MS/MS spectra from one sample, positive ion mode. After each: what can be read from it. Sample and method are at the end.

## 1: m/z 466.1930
large, > 30 % | 107.0858 [C8H11+] 135.0805 [C9H11O+] 163.0754 [C10H11O2+] 181.0861 [C10H13O3+] 273.1327
medium, 10–30 % | 131.0494 [C9H7O+] 255.1230 [C13H19O5+]
small, ≤ 10 % | 52.0535 153.0913 [C9H13O2+] 199.0973 [C10H15O4+] 357.1196 [C16H21O9+]
Interpretation: C19H32NO12+; most likely C19H28O12 as [M+NH4]+. No structure assigned. Confidence 0.99. Retention time: 94 s.

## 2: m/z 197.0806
large, > 30 % | 151.0388 [C8H7O3+]
medium, 10–30 % | 73.0291 [C3H5O2+] 125.0597 [C7H9O2+] 179.0701 [C10H11O3+] 197.0808 [C10H13O4+ precursor]
small, ≤ 10 % | 110.0368 111.0443 113.9554 133.8401 134.0961 141.0542 144.0320 149.0594 151.0744 180.0290
Interpretation: Composition C10H13O4+; not identified further. Likely class: Organooxygen compounds. Confidence 1.00. Retention time: 54 s.

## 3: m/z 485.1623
large, > 30 % | 485.1624 [C20H30NaO12+ precursor]
medium, 10–30 % | 177.0544 [C10H9O3+] 322.0315
small, ≤ 10 % | 84.0816 125.0188 145.0280 [C9H5O2+] 159.9799 185.0419 [C6H10NaO5+] 186.0486 248.8267 273.0588 [C9H14NaO8+] 323.0400 353.1180 401.1697 431.1839 467.2023
Interpretation: C20H30NaO12+; most likely C20H30O12 as [M+Na]+. No structure assigned. Another ion of the same compound would help confirm this. Confidence 0.92. Retention time: 54 s.

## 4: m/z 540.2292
large, > 30 % | 181.0858 [C10H13O3+] 199.0965 [C10H15O4+]
medium, 10–30 % | 85.0290 [C4H5O2+] 127.0390 [C6H7O3+]
small, ≤ 10 % | 50.9973 50.9996 93.0704 [C7H9+] 97.0293 [C5H5O2+] 99.9248 109.0287 121.0651 [C8H9O+] 145.0494 [C6H9O4+] 167.0708 [C9H11O3+] 267.8142 377.0656
Interpretation: C22H38NO14+; most likely C22H34O14 as [M+NH4]+. No structure assigned. Confidence 0.95. Retention time: 50 s.
Chance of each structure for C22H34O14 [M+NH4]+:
- CC1CCC2C(C(=O)OC3OC(CO)C(O)C(O)C3O)=COC(OC3OC(CO)C(O)C(O)C3O)C12: 16%
- CC1CCC2C(C(=O)O)=COC(OC3OC(COC4OC(CO)C(O)C(O)C4O)C(O)C(O)C3O)C12: 11%
- something else: 73%

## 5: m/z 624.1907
large, > 30 % | 145.0281 [C9H5O2+] 177.0544 [C10H9O3+]
medium, 10–30 % | 124.0392 [C6H6NO2+]
small, ≤ 10 % | 81.0340 117.0334 149.0599 321.0964 [C16H17O7+] 333.0291 339.1088 426.7170
Interpretation: Composition C28H34NO15+; not identified further. Confidence 0.96. Retention time: 53 s.

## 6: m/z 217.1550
large, > 30 % | 84.0452 [C4H6NO+] 88.1128 [C5H14N+] 130.0500 [C5H8NO3+] 200.1286 [C10H18NO3+]
medium, 10–30 % | 71.0863 [C5H11+] 163.0393 171.1492 [C9H19N2O+] 217.1550 [C10H21N2O3+ precursor]
small, ≤ 10 % | 103.9639 121.0649 124.9911 135.0440 145.0296 145.0760 155.0708 159.2079 161.0127 192.7794
Interpretation: C10H21N2O3+; most likely C10H20N2O3 as [M+H]+. No structure assigned. Confidence 0.98. Retention time: 58 s.
Chance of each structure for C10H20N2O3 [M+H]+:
- 2-amino-5-oxo-5-(pentylamino)pentanoic acid, CCCCCNC(=O)CCC(N)C(=O)O: 17%
- CC(C)CCNC(=O)CCC(N)C(=O)O (in silico): 8%
- 2-amino-5-(2-methylbutylamino)-5-oxopentanoic acid, CCC(C)CNC(=O)CCC(N)C(=O)O (in silico): 5%
- something else: 70%

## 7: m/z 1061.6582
large, > 30 % | 104.1077 [C5H14NO+] 483.2491 542.3244
medium, 10–30 % | 86.0972 [C5H12N+] 146.9828 [C2H5NaO4P+] 1061.6604 [C52H100N2NaO14P2+ precursor]
small, ≤ 10 % | 136.8844 148.1516 172.7995 337.2742 390.9745 876.4161 913.1717
Interpretation: Composition C52H100N2NaO14P2+; not identified further. Confidence 0.91. Retention time: 268 s.

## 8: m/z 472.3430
large, > 30 % | 84.0816 [C5H10N+] 163.1119 [C11H15O+] 222.1491 [C13H20NO2+]
medium, 10–30 % | 109.0653 [C7H9O+] 126.0916 [C7H12NO+] 145.1015 [C11H13+] 436.3212 [C29H42NO2+] 454.3318 [C29H44NO3+]
small, ≤ 10 % | 70.0660 [C4H8N+] 98.0972 114.0917 [C6H12NO+] 121.1013 [C9H13+] 123.0808 [C8H11O+] 213.1638 [C16H21+] 251.1795 [C19H23+] 412.3230 [C27H42NO2+] 418.3087 472.3446 [C29H46NO4+ precursor]
Interpretation: Composition C29H46NO4+; not identified further. Confidence 0.93. Retention time: 142 s.

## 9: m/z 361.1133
large, > 30 % | 140.0469 [C7H8O3+•] 155.0702 [C8H11O3+] 199.0602 [C9H11O5+]
medium, 10–30 % | 95.0498 [C6H7O+] 123.0443 [C7H7O2+]
small, ≤ 10 % | 69.0054 71.0410 85.0291 127.0397 159.0484 161.8631 173.0816 [C8H13O4+] 176.8688 181.0497 [C9H9O4+] 251.2724
Interpretation: C15H21O10+; most likely C15H20O10 as [M+H]+. No structure assigned. Confidence 0.99. Retention time: 39 s.
Chance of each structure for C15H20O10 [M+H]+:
- Benzoic acid + 1O, 2MeO, O-Hex, COc1cc(C(=O)OC2OC(CO)C(O)C(O)C2O)cc(OC)c1O: 29%
- Glucosyringic acid, COc1cc(C(=O)O)cc(OC)c1OC1OC(CO)C(O)C(O)C1O: 13%
- something else: 58%

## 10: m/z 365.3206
large, > 30 % | 95.0861 [C7H11+] 159.1172 [C12H15+] 365.3207 [C27H41+ precursor]
medium, 10–30 % | 69.0707 [C5H9+] 81.0706 [C6H9+] 91.9694 93.0706 [C7H9+] 105.0703 [C8H9+] 109.1014 [C8H13+] 121.1013 [C9H13+] 123.1173 [C9H15+] 131.0859 [C10H11+] 133.1014 [C10H13+] 145.1014 [C11H13+] 147.1168 [C11H15+] 157.1009 [C12H13+] 213.1637 [C16H21+] 253.1946 [C19H25+]
Interpretation: Composition C27H41+; not identified further. Confidence 0.99. Retention time: 136 s.
Chance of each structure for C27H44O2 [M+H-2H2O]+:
- CC(C)=CCCC(C)C1CCC2C3C(O)C=C4CC(O)CCC4(C)C3CCC12C: 9%
- cholesta-5,7-dien-3beta,25-diol, CC(CCCC(C)(C)O)C1CCC2C3=CC=C4CC(O)CCC4(C)C3CCC21C: 4%
- something else: 87%

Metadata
Source: Solanum tuberosum
Acquired on: Orbitrap
This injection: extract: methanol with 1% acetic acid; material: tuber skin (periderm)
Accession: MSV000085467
